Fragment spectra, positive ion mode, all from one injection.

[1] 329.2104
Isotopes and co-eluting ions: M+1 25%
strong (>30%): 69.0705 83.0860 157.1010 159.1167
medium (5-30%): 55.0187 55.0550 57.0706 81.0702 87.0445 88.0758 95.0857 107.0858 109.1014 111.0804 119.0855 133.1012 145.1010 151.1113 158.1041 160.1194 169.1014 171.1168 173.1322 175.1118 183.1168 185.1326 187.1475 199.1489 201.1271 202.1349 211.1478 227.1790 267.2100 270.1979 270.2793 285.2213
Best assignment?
The ion is C21H29O3+. RT = 12.7 min Energy setting: 30.
Assigned peaks: 55.0187: C3H3O+ | 55.0550: C4H7+ | 57.0706: C4H9+ | 69.0705: C5H9+ | 81.0702: C6H9+ | 83.0860: C6H11+ | 87.0445: C4H7O2+ | 95.0857: C7H11+ | 107.0858: C8H11+ | 109.1014: C8H13+ | 111.0804: C7H11O+ | 119.0855: C9H11+ | 133.1012: C10H13+ | 145.1010: C11H13+ | 151.1113: C10H15O+ | 157.1010: C12H13+ | 159.1167: C12H15+ | 169.1014: C13H13+ | 171.1168: C13H15+ | 173.1322: C13H17+ | 175.1118: C12H15O+ | 183.1168: C14H15+ | 185.1326: C14H17+ | 199.1489: C15H19+ | 201.1271: C14H17O+ | 211.1478: C16H19+ | 227.1790: C17H23+ | 285.2213: C20H29O+ (loss of CO2)

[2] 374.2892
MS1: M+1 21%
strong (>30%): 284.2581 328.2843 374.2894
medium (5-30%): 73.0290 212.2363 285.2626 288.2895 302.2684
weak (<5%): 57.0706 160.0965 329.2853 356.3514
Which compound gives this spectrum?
Ion formula probably C20H40NO5+. RT = 12.8 min Energy setting: 30.
Assigned peaks: 73.0290: C3H5O2+ | 284.2581: C17H34NO2+ (loss of C3H6O3) | 288.2895: C17H38NO2+ (loss of C3H2O3) | 302.2684: C17H36NO3+ (loss of C3H4O2) | 328.2843: C19H38NO3+ (loss of CH2O2) | 374.2894: precursor

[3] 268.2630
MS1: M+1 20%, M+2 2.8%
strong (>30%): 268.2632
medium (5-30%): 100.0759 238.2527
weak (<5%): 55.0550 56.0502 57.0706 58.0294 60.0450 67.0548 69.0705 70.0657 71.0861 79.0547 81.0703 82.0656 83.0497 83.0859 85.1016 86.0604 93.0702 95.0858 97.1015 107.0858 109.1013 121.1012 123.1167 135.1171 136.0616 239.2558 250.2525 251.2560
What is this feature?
The ion is C17H34NO+. RT = 12.7 min Energy setting: 30.
Assigned peaks: 55.0550: C4H7+ | 56.0502: C3H6N+ | 57.0706: C4H9+ | 58.0294: C2H4NO+ | 60.0450: C2H6NO+ | 67.0548: C5H7+ | 69.0705: C5H9+ | 70.0657: C4H8N+ | 71.0861: C5H11+ | 79.0547: C6H7+ | 81.0703: C6H9+ | 82.0656: C5H8N+ | 83.0497: C5H7O+ | 83.0859: C6H11+ | 85.1016: C6H13+ | 86.0604: C4H8NO+ | 93.0702: C7H9+ | 95.0858: C7H11+ | 97.1015: C7H13+ | 100.0759: C5H10NO+ | 107.0858: C8H11+ | 109.1013: C8H13+ | 121.1012: C9H13+ | 123.1167: C9H15+ | 135.1171: C10H15+ | 238.2527: C16H32N+ (loss of CH2O) | 250.2525: C17H32N+ (loss of H2O) | 268.2632: precursor

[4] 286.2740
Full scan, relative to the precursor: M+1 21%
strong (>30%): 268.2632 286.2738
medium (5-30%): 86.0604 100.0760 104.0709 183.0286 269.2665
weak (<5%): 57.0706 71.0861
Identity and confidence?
Ion C17H36NO2+, likely [M+H]+ of C17H35NO2; structure open. RT = 12.6 min Energy setting: 30.
Assigned peaks: 57.0706: C4H9+ | 71.0861: C5H11+ | 86.0604: C4H8NO+ | 100.0760: C5H10NO+ | 104.0709: C4H10NO2+ | 268.2632: C17H34NO+ (loss of H2O) | 286.2738: precursor

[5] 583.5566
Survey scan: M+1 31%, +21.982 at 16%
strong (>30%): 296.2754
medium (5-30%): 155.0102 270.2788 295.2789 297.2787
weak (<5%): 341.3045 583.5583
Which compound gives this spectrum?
Unassigned. RT = 12.6 min Energy setting: 30.

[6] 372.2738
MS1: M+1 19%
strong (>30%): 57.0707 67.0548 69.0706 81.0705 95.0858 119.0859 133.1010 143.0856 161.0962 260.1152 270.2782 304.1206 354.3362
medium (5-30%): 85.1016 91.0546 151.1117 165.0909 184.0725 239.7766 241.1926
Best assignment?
The ion is C20H38NO5+. RT = 12.6 min Energy setting: 30.
Assigned peaks: 57.0707: C4H9+ | 67.0548: C5H7+ | 69.0706: C5H9+ | 81.0705: C6H9+ | 85.1016: C6H13+ | 91.0546: C7H7+ | 95.0858: C7H11+ | 119.0859: C9H11+ | 133.1010: C10H13+ | 143.0856: C11H11+ | 151.1117: C10H15O+ | 161.0962: C11H13O+ | 165.0909: C10H13O2+ | 184.0725: C9H12O4+•

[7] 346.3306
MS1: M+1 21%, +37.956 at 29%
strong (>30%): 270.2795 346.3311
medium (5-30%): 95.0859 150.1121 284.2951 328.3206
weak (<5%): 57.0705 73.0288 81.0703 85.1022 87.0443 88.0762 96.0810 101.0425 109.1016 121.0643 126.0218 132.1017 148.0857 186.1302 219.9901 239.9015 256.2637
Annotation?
Ion formula probably C20H44NO3+. RT = 12.8 min Energy setting: 30.
Assigned peaks: 57.0705: C4H9+ | 73.0288: C3H5O2+ | 81.0703: C6H9+ | 85.1022: C6H13+ | 87.0443: C4H7O2+ | 88.0762: C4H10NO+ | 95.0859: C7H11+ | 96.0810: C6H10N+ | 109.1016: C8H13+ | 132.1017: C6H14NO2+ | 150.1121: C6H16NO3+ | 256.2637: C16H34NO+ (loss of C4H10O2) | 270.2795: C17H36NO+ (loss of C3H8O2) | 284.2951: C18H38NO+ (loss of C2H6O2) | 328.3206: C20H42NO2+ (loss of H2O) | 346.3311: precursor
Candidates for C20H44NO3 [M]+, with the chance of each: 0.16 tris(2-hydroxyethyl)-tetradecylazanium, CCCCCCCCCCCCCC[N+](CCO)(CCO)CCO | 0.84 not listed

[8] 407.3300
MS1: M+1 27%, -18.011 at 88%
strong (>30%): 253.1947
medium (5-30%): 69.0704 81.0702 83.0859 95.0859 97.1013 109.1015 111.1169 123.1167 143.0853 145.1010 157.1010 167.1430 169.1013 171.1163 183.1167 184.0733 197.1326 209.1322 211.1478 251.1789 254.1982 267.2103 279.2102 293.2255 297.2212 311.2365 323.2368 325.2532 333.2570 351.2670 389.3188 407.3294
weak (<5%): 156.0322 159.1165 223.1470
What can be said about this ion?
The ion is C29H43O+. RT = 12.8 min Energy setting: 30.
Assigned peaks: 69.0704: C5H9+ | 81.0702: C6H9+ | 83.0859: C6H11+ | 95.0859: C7H11+ | 97.1013: C7H13+ | 109.1015: C8H13+ | 111.1169: C8H15+ | 123.1167: C9H15+ | 143.0853: C11H11+ | 145.1010: C11H13+ | 157.1010: C12H13+ | 159.1165: C12H15+ | 167.1430: C11H19O+ | 169.1013: C13H13+ | 171.1163: C13H15+ | 183.1167: C14H15+ | 197.1326: C15H17+ | 209.1322: C16H17+ | 211.1478: C16H19+ | 251.1789: C19H23+ | 253.1947: C19H25+ | 267.2103: C20H27+ | 279.2102: C21H27+ | 297.2212: C21H29O+ | 311.2365: C22H31O+ (loss of C7H12) | 323.2368: C23H31O+ (loss of C6H12) | 325.2532: C23H33O+ (loss of C6H10) | 333.2570: C25H33+ (loss of C4H10O) | 407.3294: precursor

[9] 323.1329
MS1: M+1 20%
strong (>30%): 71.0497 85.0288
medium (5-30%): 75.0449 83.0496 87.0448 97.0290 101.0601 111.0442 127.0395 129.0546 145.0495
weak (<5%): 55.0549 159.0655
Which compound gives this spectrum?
The ion is C13H23O9+. RT = 12.7 min Energy setting: 30.
Assigned peaks: 71.0497: C4H7O+ | 75.0449: C3H7O2+ | 83.0496: C5H7O+ | 85.0288: C4H5O2+ | 87.0448: C4H7O2+ | 97.0290: C5H5O2+ | 101.0601: C5H9O2+ | 111.0442: C6H7O2+ | 127.0395: C6H7O3+ | 129.0546: C6H9O3+ | 145.0495: C6H9O4+ | 159.0655: C7H11O4+
Candidates for C13H24O10 [M+H-H2O]+, with the chance of each: 0.06 methyl 2-O-fucopyranosyl-galactoside, COC1OC(CO)C(O)C(O)C1OC1OC(C)C(O)C(O)C1O | 0.06 COC1C(O)C(CO)OC(O)C1OC1OC(C)C(O)C(O)C1O | 0.88 not listed

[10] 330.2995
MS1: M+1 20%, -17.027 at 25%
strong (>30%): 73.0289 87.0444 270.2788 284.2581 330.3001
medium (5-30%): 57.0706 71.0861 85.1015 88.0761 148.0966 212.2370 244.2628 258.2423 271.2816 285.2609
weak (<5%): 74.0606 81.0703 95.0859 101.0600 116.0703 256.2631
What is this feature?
The ion is C19H40NO3+. RT = 12.8 min Energy setting: 30.
Assigned peaks: 57.0706: C4H9+ | 71.0861: C5H11+ | 73.0289: C3H5O2+ | 85.1015: C6H13+ | 87.0444: C4H7O2+ | 88.0761: C4H10NO+ | 95.0859: C7H11+ | 101.0600: C5H9O2+ | 116.0703: C5H10NO2+ | 148.0966: C6H14NO3+ | 212.2370: C14H30N+ | 258.2423: C15H32NO2+ (loss of C4H8O) | 270.2788: C17H36NO+ (loss of C2H4O2) | 284.2581: C17H34NO2+ (loss of C2H6O) | 330.3001: precursor

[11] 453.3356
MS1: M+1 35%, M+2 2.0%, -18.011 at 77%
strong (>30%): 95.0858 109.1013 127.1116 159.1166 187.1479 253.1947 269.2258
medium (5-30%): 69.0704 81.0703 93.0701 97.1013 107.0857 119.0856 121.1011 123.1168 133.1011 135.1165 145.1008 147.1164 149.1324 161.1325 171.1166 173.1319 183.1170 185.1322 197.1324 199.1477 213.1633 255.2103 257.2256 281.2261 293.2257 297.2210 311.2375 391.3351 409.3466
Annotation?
The ion is C30H45O3+. RT = 12.8 min Energy setting: 30.
Assigned peaks: 69.0704: C5H9+ | 81.0703: C6H9+ | 93.0701: C7H9+ | 95.0858: C7H11+ | 97.1013: C7H13+ | 107.0857: C8H11+ | 109.1013: C8H13+ | 119.0856: C9H11+ | 121.1011: C9H13+ | 123.1168: C9H15+ | 127.1116: C8H15O+ | 133.1011: C10H13+ | 135.1165: C10H15+ | 145.1008: C11H13+ | 147.1164: C11H15+ | 149.1324: C11H17+ | 159.1166: C12H15+ | 161.1325: C12H17+ | 171.1166: C13H15+ | 173.1319: C13H17+ | 183.1170: C14H15+ | 185.1322: C14H17+ | 187.1479: C14H19+ | 197.1324: C15H17+ | 199.1477: C15H19+ | 213.1633: C16H21+ | 253.1947: C19H25+ | 255.2103: C19H27+ | 281.2261: C21H29+ | 297.2210: C21H29O+ | 311.2375: C22H31O+ | 409.3466: C29H45O+ (loss of CO2)

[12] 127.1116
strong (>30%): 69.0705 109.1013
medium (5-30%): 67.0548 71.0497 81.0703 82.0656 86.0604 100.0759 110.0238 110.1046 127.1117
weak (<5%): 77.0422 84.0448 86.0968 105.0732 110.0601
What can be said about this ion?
The ion is C8H15O+. Possibly formed in the source. RT = 12.8 min Energy setting: 30.
Assigned peaks: 67.0548: C5H7+ (loss of C3H8O) | 69.0705: C5H9+ (loss of C3H6O) | 71.0497: C4H7O+ (loss of C4H8) | 81.0703: C6H9+ (loss of C2H6O) | 109.1013: C8H13+ (loss of H2O) | 127.1117: precursor

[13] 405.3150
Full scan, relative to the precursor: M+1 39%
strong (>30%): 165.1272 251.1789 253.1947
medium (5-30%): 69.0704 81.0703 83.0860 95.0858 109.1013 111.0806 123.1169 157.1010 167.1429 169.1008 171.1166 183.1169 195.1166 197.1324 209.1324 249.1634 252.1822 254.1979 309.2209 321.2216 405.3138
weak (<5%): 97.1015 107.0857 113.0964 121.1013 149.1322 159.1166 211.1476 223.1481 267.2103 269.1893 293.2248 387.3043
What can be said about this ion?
Ion formula probably C29H41O+. RT = 12.7 min Energy setting: 30.
Assigned peaks: 69.0704: C5H9+ | 81.0703: C6H9+ | 83.0860: C6H11+ | 95.0858: C7H11+ | 107.0857: C8H11+ | 109.1013: C8H13+ | 111.0806: C7H11O+ | 121.1013: C9H13+ | 123.1169: C9H15+ | 149.1322: C11H17+ | 157.1010: C12H13+ | 165.1272: C11H17O+ | 167.1429: C11H19O+ | 169.1008: C13H13+ | 171.1166: C13H15+ | 183.1169: C14H15+ | 195.1166: C15H15+ | 197.1324: C15H17+ | 209.1324: C16H17+ | 211.1476: C16H19+ | 223.1481: C17H19+ | 249.1634: C19H21+ | 251.1789: C19H23+ | 253.1947: C19H25+ | 267.2103: C20H27+ | 309.2209: C22H29O+ (loss of C7H12) | 321.2216: C23H29O+ (loss of C6H12) | 405.3138: precursor

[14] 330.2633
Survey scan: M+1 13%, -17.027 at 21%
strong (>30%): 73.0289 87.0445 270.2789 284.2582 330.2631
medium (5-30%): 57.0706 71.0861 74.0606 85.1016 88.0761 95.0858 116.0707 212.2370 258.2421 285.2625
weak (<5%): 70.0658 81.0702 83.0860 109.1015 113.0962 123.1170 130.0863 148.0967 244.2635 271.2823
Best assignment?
Ion C18H36NO4+, likely [M+H]+ of C18H35NO4; structure open. RT = 12.8 min Energy setting: 30.
Assigned peaks: 57.0706: C4H9+ | 71.0861: C5H11+ | 73.0289: C3H5O2+ | 74.0606: C3H8NO+ | 81.0702: C6H9+ | 83.0860: C6H11+ | 85.1016: C6H13+ | 87.0445: C4H7O2+ | 88.0761: C4H10NO+ | 95.0858: C7H11+ | 109.1015: C8H13+ | 116.0707: C5H10NO2+ | 130.0863: C6H12NO2+ | 148.0967: C6H14NO3+ | 212.2370: C14H30N+ | 244.2635: C15H34NO+ (loss of C3H2O3) | 284.2582: C17H34NO2+ (loss of CH2O2) | 330.2631: precursor

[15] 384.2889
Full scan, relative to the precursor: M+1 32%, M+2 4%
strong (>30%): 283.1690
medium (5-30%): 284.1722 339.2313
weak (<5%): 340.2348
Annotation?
The ion is C25H38NO2+. RT = 12.6 min Energy setting: 30.
Assigned peaks: 283.1690: C19H23O2+ | 339.2313: C23H31O2+ (loss of C2H7N)

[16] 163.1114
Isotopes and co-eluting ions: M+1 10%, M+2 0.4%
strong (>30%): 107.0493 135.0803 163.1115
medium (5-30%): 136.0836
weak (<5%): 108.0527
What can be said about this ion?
The ion is C11H15O+. RT = 12.5 min Energy setting: 30.
Assigned peaks: 107.0493: C7H7O+ (loss of C4H8) | 135.0803: C9H11O+ (loss of C2H4) | 163.1115: precursor
Candidates for C11H16O2 [M+H-H2O]+, with the chance of each: 0.18 1-(4-ethoxyphenyl)propan-1-ol, CCOc1ccc(C(O)CC)cc1 | 0.82 not listed

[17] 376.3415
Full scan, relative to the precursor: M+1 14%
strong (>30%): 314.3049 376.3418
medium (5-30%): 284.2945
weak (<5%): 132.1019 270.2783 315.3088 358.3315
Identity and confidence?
The ion is C21H46NO4+. RT = 12.7 min Energy setting: 30.
Assigned peaks: 284.2945: C18H38NO+ (loss of C3H8O3) | 314.3049: C19H40NO2+ (loss of C2H6O2) | 358.3315: C21H44NO3+ (loss of H2O) | 376.3418: precursor

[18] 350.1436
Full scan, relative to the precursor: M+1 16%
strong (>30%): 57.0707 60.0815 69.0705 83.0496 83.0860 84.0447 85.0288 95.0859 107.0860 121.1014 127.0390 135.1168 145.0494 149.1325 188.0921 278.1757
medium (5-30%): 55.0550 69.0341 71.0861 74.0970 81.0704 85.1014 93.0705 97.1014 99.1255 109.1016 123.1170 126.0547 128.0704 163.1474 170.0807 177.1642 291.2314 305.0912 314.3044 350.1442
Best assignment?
Formula only (level 4): ion C14H24NO9+; adduct uncertain. RT = 12.7 min Energy setting: 30.
Assigned peaks: 55.0550: C4H7+ | 57.0707: C4H9+ | 69.0341: C4H5O+ | 69.0705: C5H9+ | 71.0861: C5H11+ | 81.0704: C6H9+ | 83.0496: C5H7O+ | 83.0860: C6H11+ | 85.0288: C4H5O2+ | 85.1014: C6H13+ | 93.0705: C7H9+ | 95.0859: C7H11+ | 97.1014: C7H13+ | 107.0860: C8H11+ | 109.1016: C8H13+ | 121.1014: C9H13+ | 123.1170: C9H15+ | 127.0390: C6H7O3+ | 135.1168: C10H15+ | 145.0494: C6H9O4+ | 149.1325: C11H17+ | 170.0807: C8H12NO3+ | 188.0921: C8H14NO4+ | 350.1442: precursor

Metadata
Sample origin: Mus musculus
MS platform: Thermo Q Exactive Orbitrap
Sample: time: day 21 after surgery; treatment: unilateral ischemia-reperfusion (UIR); method: positive mode; strain: C57BL/6; material: kidney; surgery: UIR
Data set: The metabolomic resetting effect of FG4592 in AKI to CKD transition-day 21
